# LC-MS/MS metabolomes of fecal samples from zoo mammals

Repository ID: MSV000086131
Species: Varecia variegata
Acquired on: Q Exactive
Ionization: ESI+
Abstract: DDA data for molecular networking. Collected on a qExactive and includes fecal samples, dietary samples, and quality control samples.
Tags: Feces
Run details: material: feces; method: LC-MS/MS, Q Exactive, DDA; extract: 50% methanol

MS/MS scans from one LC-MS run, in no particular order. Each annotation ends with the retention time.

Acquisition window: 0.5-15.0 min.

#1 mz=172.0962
| 84.0807 | 22 | [C5H10N+]
| 86.0599 | 6 | [C4H8NO+]
| 98.0963 | 5 | [C6H12N+]
| 126.0912 | 100 | [C7H12NO+]
| 144.1018 | 5 | [C7H14NO2+]
| 172.0966 | 86 | [C8H14NO3+ precursor]
Interpretation: Composition C8H14NO3+; not identified further. Confidence 1.00. Elutes at 0.9 min.

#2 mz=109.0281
| 53.0389 | 31 | [C4H5+]
| 67.0543 | 11 |
| 72.9370 | 4 |
| 81.0334 | 100 | [C5H5O+]
| 81.0698 | 6 |
| 109.0283 | 7 | [C6H5O2+ precursor]
Interpretation: Composition C6H5O2+; not identified further. May be an in-source fragment. Confidence 1.00. Elutes at 0.8 min.

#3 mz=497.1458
| 317.0843 | 33 | [C11H18NaO9+]
| 335.0943 | 100 | [C11H20NaO10+]
| 497.1466 | 47 | [C17H30NaO15+ precursor]
Interpretation: Composition C17H30NaO15+; not identified further. Likely class: Organooxygen compounds. Confidence 0.93. Elutes at 1.1 min.
Possible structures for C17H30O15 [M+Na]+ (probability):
  beta-Galp-(1->3)-Galp-(1->4)-Xylp, OCC1OC(OC2C(O)C(CO)OC(OC3COC(O)C(O)C3O)C2O)C(O)C(O)C1O: 6%
  OCC1OC(OC2C(OCC3OC(O)C(O)C(O)C3O)OCC(O)C2O)C(O)C(O)C1O: 4%
  OCC1OC(OC2COC(OC3C(O)OC(CO)C(O)C3O)C(O)C2O)C(O)C(O)C1O: 4%
  OCC1OC(OC2C(O)C(CO)OC(O)C2OC2OCC(O)C(O)C2O)C(O)C(O)C1O: 4%
  not listed: 82%

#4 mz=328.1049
| 69.0336 | 8 | [C4H5O+]
| 74.0236 | 5 | [C2H4NO2+]
| 81.0335 | 8 | [C5H5O+]
| 96.0445 | 4 | [C5H6NO+]
| 99.0440 | 21 | [C5H7O2+]
| 105.0369 | 4 | [C4H9OS+]
| 131.0160 | 7 | [C5H7O2S+]
| 134.0601 | 4 | [C8H8NO+]
| 136.0757 | 12 | [C8H10NO+]
| 149.0267 | 17 | [C5H9O3S+]
| 150.0546 | 7 | [C8H8NO2+]
| 152.0342 | 19 | [C7H6NO3+]
| 162.0552 | 5 | [C9H8NO2+]
| 164.0706 | 10 | [C9H10NO2+]
| 166.0532 | 17 | [C5H12NO3S+]
| 166.0858 | 17 | [C9H12NO2+]
| 180.0654 | 69 | [C9H10NO3+]
| 182.0450 | 8 | [C8H8NO4+]
| 182.0812 | 7 | [C9H12NO3+]
| 184.0969 | 10 | [C9H14NO3+]
| 192.0651 | 6 | [C10H10NO3+]
| 210.0759 | 78 | [C10H12NO4+]
| 226.0529 | 12 | [C10H12NO3S+]
| 228.0864 | 31 | [C10H14NO5+]
| 244.0636 | 100 | [C10H14NO4S+]
| 274.0743 | 9 | [C11H16NO5S+]
| 292.0836 | 13 |
| 309.1153 | 4 |
Interpretation: Likely formula C11H21NO8S ([M+H]+, ion C11H22NO8S+). Likely class: Carboxylic acids and derivatives. Confidence 0.92. Elutes at 1.0 min.
Possible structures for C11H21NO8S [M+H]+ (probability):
  CS(=O)CCC(NCC(=O)C(O)C(O)C(O)CO)C(=O)O (in silico): 13%
  not listed: 87%

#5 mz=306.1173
| 85.0285 | 3 |
| 97.0284 | 23 | [C5H5O2+]
| 98.0599 | 15 | [C5H8NO+]
| 127.0389 | 5 | [C6H7O3+]
| 140.0705 | 32 | [C7H10NO2+]
| 144.0654 | 100 | [C6H10NO3+]
| 156.0655 | 9 | [C7H10NO3+]
| 164.9846 | 15 |
| 186.0760 | 50 | [C8H12NO4+]
| 206.0809 | 5 | [C11H12NO3+]
| 210.0758 | 10 | [C10H12NO4+]
| 232.9973 | 4 |
| 240.0865 | 4 | [C11H14NO5+]
| 252.0858 | 11 | [C12H14NO5+]
| 270.0969 | 5 | [C12H16NO6+]
Interpretation: Best ion formula, uncertain: C12H20NO8+. Confidence 0.84. Elutes at 1.4 min.

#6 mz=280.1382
| 69.0336 | 4 | [C4H5O+]
| 72.0808 | 21 | [C4H10N+]
| 85.0285 | 6 | [C4H5O2+]
| 97.0283 | 10 | [C5H5O2+]
| 102.0913 | 5 | [C5H12NO+]
| 118.0861 | 28 | [C5H12NO2+]
| 127.0389 | 7 | [C6H7O3+]
| 130.0863 | 37 | [C6H12NO2+]
| 149.0231 | 7 | [C8H5O3+]
| 161.0683 | 4 |
| 164.9842 | 10 |
| 196.0968 | 9 | [C10H14NO3+]
| 198.1120 | 12 | [C10H16NO3+]
| 202.9993 | 4 |
| 216.1228 | 77 | [C10H18NO4+]
| 221.0104 | 50 |
| 234.1332 | 29 | [C10H20NO5+]
| 238.9766 | 57 |
| 239.0195 | 4 |
| 244.1178 | 78 | [C11H18NO5+]
| 262.1282 | 100 | [C11H20NO6+]
Interpretation: Likely formula C11H21NO7 ([M+H]+, ion C11H22NO7+). Likely class: Carboxylic acids and derivatives. Confidence 0.96. Elutes at 1.4 min.
Possible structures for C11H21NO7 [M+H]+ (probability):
  N-(1-Deoxy-1-fructosyl)valine, CC(C)C(NCC1(O)OC(CO)C(O)C1O)C(=O)O: 15%
  CC(C)C(NCC(=O)C(O)C(O)C(O)CO)C(=O)O: 8%
  N-(1-deoxy-fructopyranos-1-yl)-valine betaine, CC(C)C(NCC1(O)OCC(O)C(O)C1O)C(=O)O: 7%
  not listed: 70%

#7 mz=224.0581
| 86.0235 | 26 | [C3H4NO2+]
| 114.0550 | 95 | [C5H8NO2+]
| 131.0016 | 7 |
| 132.0291 | 100 | [C4H6NO4+]
| 135.0233 | 7 |
| 149.0123 | 16 |
| 149.0266 | 33 | [C5H9O3S+]
| 149.0385 | 6 |
| 155.9748 | 4 |
| 160.0603 | 18 | [C6H10NO4+]
| 164.9850 | 13 | [C4H5O5S+]
| 178.0529 | 6 | [C6H12NO3S+]
| 178.0858 | 9 |
| 182.0487 | 4 |
| 182.9506 | 45 |
| 224.0586 | 12 | [C7H14NO5S+ precursor]
Interpretation: Likely formula C7H13NO5S ([M+H]+, ion C7H14NO5S+). Likely class: Carboxylic acids and derivatives. Confidence 0.98. Elutes at 0.9 min.

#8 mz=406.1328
| 57.0338 | 5 | [C3H5O+]
| 73.0284 | 16 | [C3H5O2+]
| 84.0444 | 7 | [C4H6NO+]
| 97.0283 | 47 | [C5H5O2+]
| 127.0391 | 7 | [C6H7O3+]
| 130.0498 | 100 | [C5H8NO3+]
| 142.0501 | 12 | [C6H8NO3+]
| 192.0652 | 7 | [C10H10NO3+]
| 226.0705 | 35 | [C10H12NO5+]
| 238.0707 | 50 | [C11H12NO5+]
| 256.0814 | 35 | [C11H14NO6+]
| 274.0911 | 6 | [C11H16NO7+]
Interpretation: Composition C16H24NO11+; not identified further. Confidence 0.95. Elutes at 1.6 min.

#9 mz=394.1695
| 57.0338 | 5 | [C3H5O+]
| 72.0807 | 7 | [C4H10N+]
| 73.0284 | 22 | [C3H5O2+]
| 97.0284 | 6 | [C5H5O2+]
| 115.0387 | 4 |
| 118.0863 | 12 | [C5H12NO2+]
| 130.0864 | 6 | [C6H12NO2+]
| 196.0961 | 7 | [C10H14NO3+]
| 198.1116 | 8 | [C10H16NO3+]
| 216.1229 | 39 | [C10H18NO4+]
| 234.1335 | 10 | [C10H20NO5+]
| 244.1177 | 100 | [C11H18NO5+]
| 262.1281 | 96 | [C11H20NO6+]
| 348.1648 | 3 |
Interpretation: Composition C16H28NO10+; not identified further. Confidence 1.00. Elutes at 1.5 min.

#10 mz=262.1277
| 69.0336 | 5 | [C4H5O+]
| 72.0808 | 38 | [C4H10N+]
| 84.0808 | 9 | [C5H10N+]
| 85.0284 | 5 | [C4H5O2+]
| 97.0283 | 12 | [C5H5O2+]
| 102.0913 | 7 | [C5H12NO+]
| 114.0916 | 4 |
| 118.0861 | 35 | [C5H12NO2+]
| 127.0389 | 14 | [C6H7O3+]
| 130.0862 | 23 | [C6H12NO2+]
| 136.0755 | 5 | [C8H10NO+]
| 143.0577 | 9 |
| 145.0491 | 4 |
| 150.0911 | 4 | [C9H12NO+]
| 161.0683 | 9 |
| 180.1023 | 3 |
| 196.0966 | 10 | [C10H14NO3+]
| 198.1123 | 27 | [C10H16NO3+]
| 216.0322 | 6 |
| 216.1228 | 100 | [C10H18NO4+]
| 221.0108 | 3 |
| 234.1333 | 11 | [C10H20NO5+]
| 244.1176 | 77 | [C11H18NO5+]
| 262.1278 | 41 | [C11H20NO6+ precursor]
Interpretation: Composition C11H20NO6+; not identified further. Likely class: Carboxylic acids and derivatives. Confidence 1.00. Elutes at 0.9 min.

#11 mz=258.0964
| 57.0338 | 6 | [C3H5O+]
| 73.0284 | 15 | [C3H5O2+]
| 86.0963 | 5 | [C5H12N+]
| 97.0282 | 4 |
| 104.1068 | 4 |
| 108.0443 | 16 | [C6H6NO+]
| 126.0549 | 100 | [C6H8NO2+]
| 158.1175 | 6 | [C8H16NO2+]
| 212.1279 | 10 |
| 217.0551 | 5 |
Interpretation: Likely formula C11H15NO6 ([M+H]+, ion C11H16NO6+). Confidence 0.91. Elutes at 1.5 min.

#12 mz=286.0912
| 96.0442 | 17 | [C5H6NO+]
| 97.0283 | 89 | [C5H5O2+]
| 109.0283 | 13 | [C6H5O2+]
| 124.0392 | 21 | [C6H6NO2+]
| 127.0387 | 4 | [C6H7O3+]
| 142.0499 | 100 | [C6H8NO3+]
| 149.0121 | 5 |
| 154.0497 | 16 | [C7H8NO3+]
| 164.9842 | 24 |
| 176.0713 | 11 | [C10H10NO2+]
| 187.1080 | 9 |
| 188.9242 | 3 |
| 193.9971 | 3 |
| 204.0654 | 14 | [C11H10NO3+]
| 211.0087 | 10 |
| 211.0568 | 4 |
| 211.1686 | 4 |
| 214.9398 | 5 |
| 221.0104 | 6 |
| 229.0182 | 19 |
| 230.0199 | 3 |
| 238.0707 | 6 | [C11H12NO5+]
| 244.9506 | 37 |
| 250.0705 | 36 | [C12H12NO5+]
| 255.0344 | 13 |
| 265.0853 | 10 |
| 268.0813 | 10 | [C12H14NO6+]
| 286.0908 | 9 | [C12H16NO7+ precursor]
Interpretation: Composition C12H16NO7+; not identified further. Confidence 0.99. Elutes at 1.7 min.

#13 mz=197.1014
| 55.0182 | 8 | [C3H3O+]
| 57.0338 | 21 | [C3H5O+]
| 69.0336 | 100 | [C4H5O+]
| 71.0493 | 7 | [C4H7O+]
| 75.0441 | 17 | [C3H7O2+]
| 81.0334 | 33 | [C5H5O+]
| 83.0492 | 39 | [C5H7O+]
| 85.0283 | 22 | [C4H5O2+]
| 87.0441 | 17 | [C4H7O2+]
| 93.0698 | 12 |
| 95.0855 | 15 |
| 99.0442 | 19 | [C5H7O2+]
| 107.0854 | 14 |
| 109.0649 | 11 |
| 109.1013 | 13 |
| 111.0439 | 63 | [C6H7O2+]
| 112.0280 | 29 |
| 121.9578 | 11 |
| 123.0802 | 12 |
| 125.0596 | 12 | [C7H9O2+]
| 129.0547 | 33 | [C6H9O3+]
| 133.0347 | 13 |
| 133.1011 | 12 |
| 135.1168 | 13 |
| 156.0502 | 17 |
| 168.9803 | 21 |
| 177.0594 | 12 |
| 179.1067 | 43 |
Interpretation: Composition C7H17O6+; not identified further. Confidence 0.95. Elutes at 0.9 min.

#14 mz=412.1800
| 57.0338 | 3 |
| 72.0808 | 4 |
| 73.0284 | 17 | [C3H5O2+]
| 115.0388 | 3 |
| 118.0862 | 10 | [C5H12NO2+]
| 130.0863 | 4 | [C6H12NO2+]
| 196.0967 | 6 | [C10H14NO3+]
| 198.1122 | 5 | [C10H16NO3+]
| 216.1229 | 32 | [C10H18NO4+]
| 234.1332 | 11 | [C10H20NO5+]
| 244.1178 | 87 | [C11H18NO5+]
| 262.1282 | 100 | [C11H20NO6+]
| 348.1640 | 5 | [C15H26NO8+]
Interpretation: Composition C16H30NO11+; not identified further. Likely class: Carboxylic acids and derivatives. Confidence 0.97. Elutes at 1.4 min.
